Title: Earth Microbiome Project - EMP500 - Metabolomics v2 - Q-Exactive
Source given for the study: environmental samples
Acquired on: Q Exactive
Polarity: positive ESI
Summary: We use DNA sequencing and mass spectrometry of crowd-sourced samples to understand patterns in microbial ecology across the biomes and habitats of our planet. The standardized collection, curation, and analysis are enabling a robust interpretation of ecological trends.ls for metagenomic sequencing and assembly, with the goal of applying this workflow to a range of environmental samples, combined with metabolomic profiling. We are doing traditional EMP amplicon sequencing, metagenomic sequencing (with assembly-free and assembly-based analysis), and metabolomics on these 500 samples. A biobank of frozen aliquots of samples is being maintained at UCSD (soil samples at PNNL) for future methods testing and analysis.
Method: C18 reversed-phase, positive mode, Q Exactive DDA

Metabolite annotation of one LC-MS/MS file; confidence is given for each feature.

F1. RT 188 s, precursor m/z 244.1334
70.065 | 0.07 "C4H8N+ (C11H10O2 lost)" / 84.081 | 0.29 "C5H10N+ (C10H8O2 lost)" / 98.060 | 0.05 "C5H8NO+ (C10H10O lost)" / 101.107 | 0.04 / 116.071 | 0.03 "C5H10NO2+ (C10H8 lost)" / 117.070 | 0.08 "C9H9+ (C6H9NO2 lost)" / 126.055 | 0.01 "C6H8NO2+ (C9H10 lost)" / 126.091 | 0.03 "C7H12NO+ (C8H6O lost)" / 129.102 | 0.04 / 145.065 | 0.06 "C10H9O+ (C5H9NO lost)" / 147.113 | 0.02 / 170.096 | 0.08 "C12H12N+ (C3H6O2 lost)" / 198.128 | 0.17 "C14H16N+ (CH2O2 lost)" / 216.138 | 0.04 "C14H18NO+ (CO lost)" / 226.123 | 0.05 "C15H16NO+ (H2O lost)" / 227.139 | 0.02 / 244.133 | 1.00 "C15H18NO2+ (precursor)"
Identity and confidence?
Composition C15H18NO2+; not identified further.

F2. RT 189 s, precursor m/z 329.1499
70.066 | 0.07 "C4H8N+" / 108.081 | 0.12 "C7H10N+" / 122.097 | 0.04 "C8H12N+" / 124.076 | 0.08 "C7H10NO+" / 130.065 | 0.04 "C9H8N+ (C9H13NO4 lost)" / 136.077 | 0.05 / 144.081 | 0.11 "C10H10N+ (C8H11NO4 lost)" / 150.092 | 0.34 "C9H12NO+ (C9H9NO3 lost)" / 154.086 | 1.00 "C8H12NO2+ (C10H9NO2 lost)" / 168.079 | 0.04 / 211.123 | 0.07 "C14H15N2+ (C4H6O4 lost)" / 224.107 | 0.10 "C15H14NO+ (C3H7NO3 lost)" / 249.139 | 0.11 "C17H17N2+ (CH4O4 lost)" / 267.149 | 0.90 "C17H19N2O+ (CH2O3 lost)" / 311.139 | 0.10 "C18H19N2O3+ (H2O lost)" / 329.150 | 0.12 "C18H21N2O4+ (precursor)"
Annotation?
Composition C18H21N2O4+; not identified further.

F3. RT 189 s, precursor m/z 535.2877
70.065 | 0.04 "C4H8N+" / 84.081 | 0.12 "C5H10N+" / 92.110 | 0.04 / 120.081 | 1.00 "C8H10N+" / 129.102 | 0.16 "C6H13N2O+" / 130.086 | 0.09 "C6H12NO2+" / 147.113 | 0.09 "C6H15N2O2+" / 186.124 | 0.06 "C8H16N3O2+" / 204.135 | 0.19 "C8H18N3O3+" / 261.123 | 0.23 "C14H17N2O3+" / 275.171 | 0.11 "C11H23N4O4+" / 275.830 | 0.05 / 332.160 | 0.06 "C17H22N3O4+" / 439.062 | 0.04 / 499.659 | 0.04 / 535.287 | 0.14 "C25H39N6O7+ (precursor)"
Best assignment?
Likely formula C25H38N6O7 ([M+H]+, ion C25H39N6O7+). Likely class: Polypeptides.
Ranked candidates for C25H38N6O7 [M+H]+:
  CC(=O)NC(C)C(=O)NC(Cc1ccccc1)C(=O)NC(C)C(=O)NCC(=O)NC(CCCCN)C(=O)O (in silico): 0.20
  none of these: 0.80

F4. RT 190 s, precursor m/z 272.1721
60.056 | 0.10 / 70.065 | 0.81 "C4H8N+" / 98.060 | 0.04 "C5H8NO+ (C6H14N4O2 lost)" / 112.087 | 0.11 "C5H10N3+ (C6H12N2O3 lost)" / 116.070 | 0.28 "C5H10NO2+ (C6H12N4O lost)" / 140.082 | 0.03 "C6H10N3O+ (C5H12N2O2 lost)" / 157.109 | 0.07 "C6H13N4O+ (C5H9NO2 lost)" / 158.092 | 0.08 "C6H12N3O2+ (C5H10N2O lost)" / 175.119 | 0.41 "C6H15N4O2+ (C5H7NO lost)" / 195.112 | 0.05 / 213.123 | 0.17 "C10H17N2O3+ (CH5N3 lost)" / 254.161 | 0.08 "C11H20N5O2+ (H2O lost)" / 255.146 | 0.12 "C11H19N4O3+ (NH3 lost)" / 272.172 | 1.00 "C11H22N5O3+ (precursor)"
Identity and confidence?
Likely formula C11H21N5O3 ([M+H]+, ion C11H22N5O3+). Likely class: Carboxylic acids and derivatives.
Ranked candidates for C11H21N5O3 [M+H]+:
  NC(N)=NCCCC(N)C(=O)N1CCCC1C(=O)O: 0.30
  Prolylarginine, N=C(N)NCCCC(NC(=O)C1CCCN1)C(=O)O: 0.07
  none of these: 0.63

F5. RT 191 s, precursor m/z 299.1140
91.054 | 0.63 "C7H7+" / 119.086 | 0.19 "C9H11+ (C6H4N4O3 lost)" / 129.070 | 0.08 "C10H9+ (C5H6N4O3 lost)" / 137.046 | 0.11 "C5H5N4O+ (C10H10O2 lost)" / 147.081 | 0.04 "C10H11O+ (C5H4N4O2 lost)" / 153.041 | 1.00 "C5H5N4O2+ (C10H10O lost)" / 154.024 | 0.06 "C5H4N3O3+ (C10H11N lost)" / 299.114 | 0.47 "C15H15N4O3+ (precursor)"
Best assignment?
Formula C15H14N4O3 ([M+H]+), rings plus double bonds: 11. No structure assigned.

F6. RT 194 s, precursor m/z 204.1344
84.081 | 1.00 "C5H10N+ (C3H8N2O3 lost)" / 101.107 | 0.07 "C5H13N2+ (C3H5NO3 lost)" / 126.055 | 0.05 / 129.102 | 0.77 "C6H13N2O+ (C2H5NO2 lost)" / 130.086 | 0.44 "C6H12NO2+ (C2H6N2O lost)" / 138.055 | 0.04 / 141.102 | 0.08 "C7H13N2O+ (CH5NO2 lost)" / 147.113 | 0.24 "C6H15N2O2+ (C2H3NO lost)" / 169.097 | 0.05 "C8H13N2O2+ (H2O + NH3 lost)" / 186.124 | 0.07 "C8H16N3O2+ (H2O lost)" / 187.108 | 0.11 "C8H15N2O3+ (NH3 lost)" / 204.135 | 0.21 "C8H18N3O3+ (precursor)"
Best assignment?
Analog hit: N2-Formyl Lysine | NCCCCC(NC=O)C(=O)O | [M+H]+ | delta +29.0265 | +CH3N. That gives C8H17N3O3 ([M+H]+). The link is tentative.

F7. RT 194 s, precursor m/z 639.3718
70.065 | 0.50 "C4H8N+" / 86.097 | 0.25 "C5H12N+" / 141.102 | 0.17 "C7H13N2O+" / 169.097 | 0.16 "C8H13N2O2+" / 195.113 | 0.08 "C10H15N2O2+" / 199.180 | 0.14 "C11H23N2O+" / 227.176 | 0.08 "C12H23N2O2+" / 245.113 | 0.64 "C10H17N2O5+" / 342.166 | 1.00 "C15H24N3O6+" / 413.203 | 0.09 "C18H29N4O7+"
What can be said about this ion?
Likely formula C30H50N6O9 ([M+H]+, ion C30H51N6O9+). Likely class: Polypeptides.
Ranked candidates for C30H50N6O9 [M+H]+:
  CCC(C)C(N)C(=O)NC(C(=O)NC(C)C(=O)N1CCCC1C(=O)N1CCCC1C(=O)NC(CCC(=O)O)C(=O)O)C(C)CC (in silico): 0.08
  CCC(C)C(N)C(=O)NC(CC(C)C)C(=O)NC(C)C(=O)N1CCCC1C(=O)N1CCCC1C(=O)NC(CCC(=O)O)C(=O)O (in silico): 0.03
  none of these: 0.89

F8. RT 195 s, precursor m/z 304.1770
60.056 | 0.03 / 70.065 | 0.14 "C4H8N+" / 72.081 | 0.21 "C4H10N+" / 73.065 | 0.02 "C4H9O+" / 84.039 | 0.02 / 84.044 | 0.02 "C4H6NO+" / 86.096 | 0.02 "C5H12N+" / 97.076 | 0.05 "C5H9N2+" / 112.087 | 0.02 "C5H10N3+ (C10H12N2O2 lost)" / 114.103 | 0.17 "C5H12N3+ (C10H10N2O2 lost)" / 115.087 | 0.09 "C5H11N2O+ (C10H11N3O lost)" / 116.071 | 0.03 "C5H10NO2+ (C10H12N4 lost)" / 132.045 | 0.02 "C8H6NO+ (C7H16N4O lost)" / 145.076 | 0.06 "C9H9N2+ (C6H13N3O2 lost)" / 146.060 | 0.22 "C9H8NO+ (C6H14N4O lost)" / 173.071 | 0.21 "C10H9N2O+ (C5H13N3O lost)" / 174.055 | 0.08 "C10H8NO2+ (C5H14N4 lost)" / 175.119 | 0.06 "C6H15N4O2+ (C9H7N lost)" / 227.120 | 0.02 / 241.145 | 0.03 "C14H17N4+ (CH5NO2 lost)" / 244.144 | 0.11 "C14H18N3O+ (CH4N2O lost)" / 245.129 | 0.17 "C14H17N2O2+ (CH5N3 lost)" / 258.112 | 0.03 / 262.158 | 0.03 / 269.140 | 0.29 "C15H17N4O+ (H2O + NH3 lost)" / 270.124 | 0.09 / 287.151 | 0.14 "C15H19N4O2+ (NH3 lost)" / 304.178 | 1.00 "C15H22N5O2+ (precursor)"
What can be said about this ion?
Ion formula probably C15H22N5O2+.
Ranked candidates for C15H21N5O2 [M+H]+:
  N=C(N)NCCCCNC(=O)CC1C(=O)Nc2ccccc21 (in silico): 0.11
  N=C(N)NCCCCNC(=O)Cc1c[nH]c2ccc(O)cc12 (in silico): 0.04
  none of these: 0.85

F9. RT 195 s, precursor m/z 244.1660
70.065 | 0.71 "C4H8N+ (C7H14N2O3 lost)" / 84.081 | 1.00 "C5H10N+ (C6H12N2O3 lost)" / 101.107 | 0.13 "C5H13N2+ (C6H9NO3 lost)" / 116.071 | 0.06 "C5H10NO2+ (C6H12N2O lost)" / 129.102 | 0.27 "C6H13N2O+ (C5H9NO2 lost)" / 130.086 | 0.12 "C6H12NO2+ (C5H10N2O lost)" / 147.113 | 0.25 "C6H15N2O2+ (C5H7NO lost)" / 209.128 | 0.06 "C11H17N2O2+ (H2O + NH3 lost)" / 226.155 | 0.10 "C11H20N3O2+ (H2O lost)" / 227.139 | 0.07 "C11H19N2O3+ (NH3 lost)" / 244.166 | 0.33 "C11H22N3O3+ (precursor)"
Annotation?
Tentative: Lysylproline (C11H21N3O3, [M+H]+), NCCCCC(N)C(=O)N1CCCC1C(=O)O, or a close isomer. Belongs to Organic acids and derivatives / Carboxylic acids and derivatives.

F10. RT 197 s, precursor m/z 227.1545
70.065 | 0.18 "C4H8N+ (C11H11N lost)" / 84.081 | 0.05 "C5H10N+ (C10H9N lost)" / 86.096 | 0.10 "C5H12N+ (C10H7N lost)" / 110.071 | 0.06 / 156.077 | 0.08 / 169.088 | 0.06 "C12H11N+•" / 171.024 | 0.05 / 182.097 | 0.02 "C13H12N+ (C2H7N lost)" / 184.112 | 0.59 "C13H14N+ (C2H5N lost)" / 189.036 | 0.03 / 210.129 | 0.05 / 227.155 | 1.00 "C15H19N2+ (precursor)"
What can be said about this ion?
Likely formula C15H18N2 ([M+H]+, ion C15H19N2+).
Ranked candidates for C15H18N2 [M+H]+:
  c1cc2c3c(c1)c1c(n3CCNC2)CCCC1: 0.18
  Pirlindole, Cc1ccc2c(c1)c1c3n2CCNC3CCC1: 0.17
  none of these: 0.65

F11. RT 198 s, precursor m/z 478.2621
70.065 | 0.09 "C4H8N+" / 95.086 | 0.06 "C7H11+" / 120.081 | 0.10 "C8H10N+" / 121.101 | 0.06 "C9H13+" / 126.022 | 0.83 "C2H8NO3S+" / 145.101 | 0.07 "C11H13+" / 157.101 | 0.14 "C12H13+" / 159.116 | 0.07 "C12H15+" / 169.101 | 0.08 "C13H13+" / 183.117 | 0.09 "C14H15+" / 185.132 | 0.09 "C14H17+" / 197.132 | 0.17 "C15H17+" / 199.147 | 0.12 "C15H19+" / 208.064 | 0.22 "C7H14NO4S+" / 209.132 | 0.32 "C16H17+" / 211.148 | 0.13 "C16H19+" / 223.148 | 0.11 "C17H19+" / 225.163 | 0.16 "C17H21+" / 227.143 | 0.21 "C16H19O+" / 235.148 | 0.27 "C18H19+" / 251.180 | 0.06 "C19H23+" / 253.158 | 0.20 "C18H21O+" / 261.165 | 0.08 "C20H21+" / 317.226 | 0.41 "C24H29+ (C2H11NO5S lost)" / 335.237 | 1.00 "C24H31O+ (C2H9NO4S lost)" / 353.249 | 0.20 / 460.252 | 0.32 "C26H38NO4S+ (H2O lost)" / 478.265 | 0.25 "C26H40NO5S+ (precursor)"
Which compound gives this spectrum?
Composition C26H40NO5S+; not identified further. Likely class: Steroids and steroid derivatives.

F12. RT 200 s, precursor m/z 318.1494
70.065 | 0.04 "C4H8N+" / 105.070 | 1.00 "C8H9+" / 186.091 | 0.23 "C12H12NO+ (C9H8O lost)" / 214.086 | 0.13 "C13H12NO2+ (C8H8 lost)" / 318.149 | 0.16 "C21H20NO2+ (precursor)"
Annotation?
Composition C21H20NO2+; not identified further.

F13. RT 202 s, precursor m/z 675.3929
72.081 | 0.26 "C4H10N+" / 74.060 | 0.07 "C3H8NO+" / 86.096 | 1.00 "C5H12N+" / 102.055 | 0.07 "C4H8NO2+" / 120.066 | 0.07 "C4H10NO3+" / 197.128 | 0.07 "C10H17N2O2+" / 199.180 | 0.66 "C11H23N2O+" / 201.123 | 0.09 "C9H17N2O3+" / 203.103 | 0.27 "C8H15N2O4+" / 213.087 | 0.06 "C9H13N2O4+" / 215.140 | 0.05 "C10H19N2O3+" / 219.134 | 0.19 "C9H19N2O4+" / 227.175 | 0.30 "C12H23N2O2+" / 231.097 | 0.59 "C9H15N2O5+" / 310.212 | 0.11 "C16H28N3O3+" / 312.155 | 0.06 "C14H22N3O5+" / 326.172 | 0.06 / 328.223 | 0.08 "C16H30N3O4+" / 330.167 | 0.20 "C14H24N3O6+" / 439.256 | 0.09 / 443.251 | 0.07 / 449.226 | 0.04 / 457.265 | 0.08
Identity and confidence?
Likely formula C30H54N6O11 ([M+H]+, ion C30H55N6O11+).

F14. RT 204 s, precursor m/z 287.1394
55.055 | 0.06 "C4H7+" / 72.081 | 0.04 "C4H10N+" / 91.054 | 1.00 "C7H7+ (C9H12N2O3 lost)" / 167.085 | 0.06 "C13H11+ (C3H8N2O3 lost)" / 181.049 | 0.04 / 205.061 | 0.37 "C10H9N2O3+ (C6H10 lost)" / 213.103 | 0.04 "C13H13N2O+ (C3H6O2 lost)" / 241.133 | 0.34 "C15H17N2O+ (CH2O2 lost)" / 258.964 | 0.13 / 269.128 | 0.82 "C16H17N2O2+ (H2O lost)" / 287.139 | 0.42 "C16H19N2O3+ (precursor)"
Identity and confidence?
Composition C16H19N2O3+; not identified further.

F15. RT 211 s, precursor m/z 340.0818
70.065 | 0.07 / 72.081 | 0.09 / 86.096 | 0.14 / 130.065 | 0.05 "C9H8N+" / 172.039 | 0.12 "C10H6NO2+ (C8H8O4 lost)" / 183.106 | 0.05 / 192.043 | 0.04 / 204.081 | 0.07 "C15H10N+ (C3H4O6 lost)" / 206.045 | 0.06 "C10H8NO4+ (C8H6O2 lost)" / 218.982 | 0.05 / 220.076 | 0.18 "C15H10NO+ (C3H4O5 lost)" / 223.075 | 1.00 "C15H11O2+ (C3H3NO4 lost)" / 232.076 | 0.26 "C16H10NO+ (C2H4O5 lost)" / 248.070 | 0.71 "C16H10NO2+ (C2H4O4 lost)" / 250.086 | 0.29 "C16H12NO2+ (C2H2O4 lost)" / 266.080 | 0.09 / 267.065 | 0.69 "C16H11O4+ (C2H3NO2 lost)" / 276.065 | 0.42 "C17H10NO3+ (CH2O2 + H2O lost)" / 278.080 | 0.06 "C17H12NO3+ (CH2O3 lost)" / 288.106 | 0.04 / 294.076 | 0.65 "C17H12NO4+ (CH2O2 lost)" / 306.115 | 0.08 / 312.087 | 0.33 "C17H14NO5+ (CO lost)" / 319.140 | 0.04 / 322.073 | 0.07 / 340.082 | 0.96 "C18H14NO6+ (precursor)"
Identity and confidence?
Likely formula C18H13NO6 ([M+H]+, ion C18H14NO6+).

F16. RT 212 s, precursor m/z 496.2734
93.070 | 0.09 "C7H9+" / 95.086 | 0.11 "C7H11+" / 126.022 | 1.00 "C2H8NO3S+" / 147.117 | 0.09 "C11H15+" / 156.032 | 0.09 "C3H10NO4S+" / 157.101 | 0.18 "C12H13+" / 159.117 | 0.16 "C12H15+" / 183.117 | 0.13 "C14H15+" / 185.132 | 0.12 "C14H17+" / 197.132 | 0.16 "C15H17+" / 199.148 | 0.24 "C15H19+" / 208.064 | 0.20 "C7H14NO4S+" / 209.132 | 0.23 "C16H17+" / 211.148 | 0.16 "C16H19+" / 213.164 | 0.15 "C16H21+" / 223.149 | 0.11 "C17H19+" / 225.164 | 0.14 "C17H21+" / 227.143 | 0.34 "C16H19O+" / 235.148 | 0.27 "C18H19+" / 241.158 | 0.10 "C17H21O+" / 253.159 | 0.26 "C18H21O+" / 317.226 | 0.43 "C24H29+ (C2H13NO6S lost)" / 323.238 | 0.13 "C23H31O+ (C3H11NO5S lost)" / 335.237 | 1.00 "C24H31O+ (C2H11NO5S lost)" / 353.247 | 0.27 "C24H33O2+ (C2H9NO4S lost)" / 460.251 | 0.29 "C26H38NO4S+ (2 H2O lost)" / 478.262 | 0.29 "C26H40NO5S+ (H2O lost)" / 496.272 | 0.10 "C26H42NO6S+ (precursor)"
Identity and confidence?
Composition C26H42NO6S+; not identified further. Likely class: Steroids and steroid derivatives.

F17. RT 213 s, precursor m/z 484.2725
81.070 | 0.06 / 107.086 | 0.08 "C8H11+" / 119.085 | 0.08 "C9H11+" / 126.022 | 0.32 "C2H8NO3S+" / 133.101 | 0.07 "C10H13+" / 145.101 | 0.06 "C11H13+" / 147.117 | 0.07 "C11H15+" / 157.101 | 0.06 "C12H13+" / 159.117 | 0.11 "C12H15+" / 169.101 | 0.09 "C13H13+" / 171.117 | 0.17 "C13H15+" / 173.132 | 0.06 "C13H17+" / 185.133 | 0.14 "C14H17+" / 187.148 | 0.06 "C14H19+" / 195.116 | 0.06 "C15H15+" / 197.132 | 0.09 "C15H17+" / 199.148 | 0.15 "C15H19+" / 213.128 | 0.26 "C15H17O+" / 213.163 | 0.19 "C16H21+" / 215.143 | 0.06 "C15H19O+" / 227.142 | 0.06 "C16H19O+" / 241.159 | 0.07 "C17H21O+" / 279.211 | 0.17 / 281.226 | 0.78 "C21H29+" / 305.226 | 0.24 "C23H29+ (C2H13NO6S lost)" / 323.237 | 1.00 "C23H31O+ (C2H11NO5S lost)" / 448.251 | 0.59 "C25H38NO4S+ (2 H2O lost)" / 466.271 | 0.12
Identity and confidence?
C25H43NO7S, [M+H-H2O]+, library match (level 2). SMILES CC(CC(=O)NCCS(=O)(=O)O)C1CCC2C3C(O)CC4CC(O)CCC4(C)C3CC(O)C12C No standard was run, so an isomer is possible.

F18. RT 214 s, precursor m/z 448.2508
81.070 | 0.12 / 95.086 | 0.09 / 105.070 | 0.11 "C8H9+" / 107.085 | 0.12 "C8H11+" / 119.085 | 0.08 "C9H11+" / 121.101 | 0.11 "C9H13+" / 126.022 | 0.42 "C2H8NO3S+" / 131.086 | 0.07 "C10H11+" / 133.101 | 0.09 "C10H13+" / 145.101 | 0.09 "C11H13+" / 147.117 | 0.08 "C11H15+" / 159.117 | 0.22 "C12H15+" / 161.133 | 0.11 "C12H17+" / 169.101 | 0.10 / 171.117 | 0.16 "C13H15+" / 173.132 | 0.10 "C13H17+" / 185.132 | 0.16 "C14H17+" / 187.148 | 0.10 "C14H19+" / 197.133 | 0.13 "C15H17+" / 199.148 | 0.33 "C15H19+" / 213.128 | 0.23 "C15H17O+" / 213.164 | 0.14 "C16H21+" / 279.210 | 0.23 "C21H27+ (C4H11NO4S lost)" / 281.226 | 0.77 "C21H29+ (C4H9NO4S lost)" / 295.242 | 0.08 / 305.227 | 0.25 "C23H29+ (C2H9NO4S lost)" / 323.237 | 1.00 "C23H31O+ (C2H7NO3S lost)" / 448.252 | 0.64 "C25H38NO4S+ (precursor)"
Annotation?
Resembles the [M+H-2H2O]+ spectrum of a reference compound (CC(CC(=O)NCCS(=O)(=O)O)C1CCC2C3C(O)CC4CC(O)CCC4(C)C3CCC12C, m/z 450.2673); the precursor differs by -H2. Ion formula C25H38NO4S+. The formula is firmer than the structure. May be an in-source fragment of F17.

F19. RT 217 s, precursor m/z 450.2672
81.070 | 0.19 / 93.070 | 0.15 / 95.086 | 0.21 / 105.070 | 0.12 "C8H9+" / 107.086 | 0.20 "C8H11+" / 109.101 | 0.18 "C8H13+" / 119.085 | 0.19 "C9H11+" / 121.101 | 0.24 "C9H13+" / 126.022 | 0.76 "C2H8NO3S+" / 133.101 | 0.23 "C10H13+" / 135.117 | 0.21 "C10H15+" / 145.101 | 0.15 "C11H13+" / 147.117 | 0.24 "C11H15+" / 159.117 | 0.13 "C12H15+" / 161.132 | 0.32 "C12H17+" / 173.133 | 0.15 "C13H17+" / 175.148 | 0.38 "C13H19+" / 185.133 | 0.12 "C14H17+" / 187.148 | 0.17 "C14H19+" / 189.164 | 0.13 "C14H21+" / 199.148 | 0.16 "C15H19+" / 201.164 | 0.77 "C15H21+" / 215.143 | 0.12 "C15H19O+" / 215.179 | 0.22 "C16H23+" / 283.242 | 0.84 "C21H31+ (C4H9NO4S lost)" / 307.241 | 0.30 / 325.253 | 0.81 "C23H33O+ (C2H7NO3S lost)" / 450.267 | 1.00 "C25H40NO4S+ (precursor)"
Which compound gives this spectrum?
[M+H-2H2O]+ of C25H43NO6S; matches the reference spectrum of CC(CC(=O)NCCS(=O)(=O)O)C1CCC2C3C(O)CC4CC(O)CCC4(C)C3CCC12C. Isomers are not excluded.

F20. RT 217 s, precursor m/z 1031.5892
126.022 | 0.41 "C2H8NO3S+" / 159.117 | 0.07 "C12H15+" / 185.133 | 0.04 "C14H17+" / 199.148 | 0.08 "C15H19+" / 208.064 | 0.12 "C7H14NO4S+" / 209.132 | 0.21 / 211.148 | 0.04 "C16H19+" / 213.163 | 0.10 "C16H21+" / 227.143 | 0.17 "C16H19O+" / 227.178 | 0.08 "C17H23+" / 241.195 | 0.04 "C18H25+" / 319.242 | 0.29 / 337.252 | 0.55 / 462.267 | 1.00 "C26H40NO4S+" / 480.277 | 0.20 "C26H42NO5S+" / 498.288 | 0.05 "C26H44NO6S+"
What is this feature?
Composition C52H91N2O14S2+; not identified further. Likely class: Steroids and steroid derivatives.
Ranked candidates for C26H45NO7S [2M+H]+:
  Taurocholic acid, CC(CCC(=O)NCCS(=O)(=O)O)C1CCC2C3C(O)CC4CC(O)CCC4(C)C3CC(O)C12C: 0.30
  none of these: 0.70
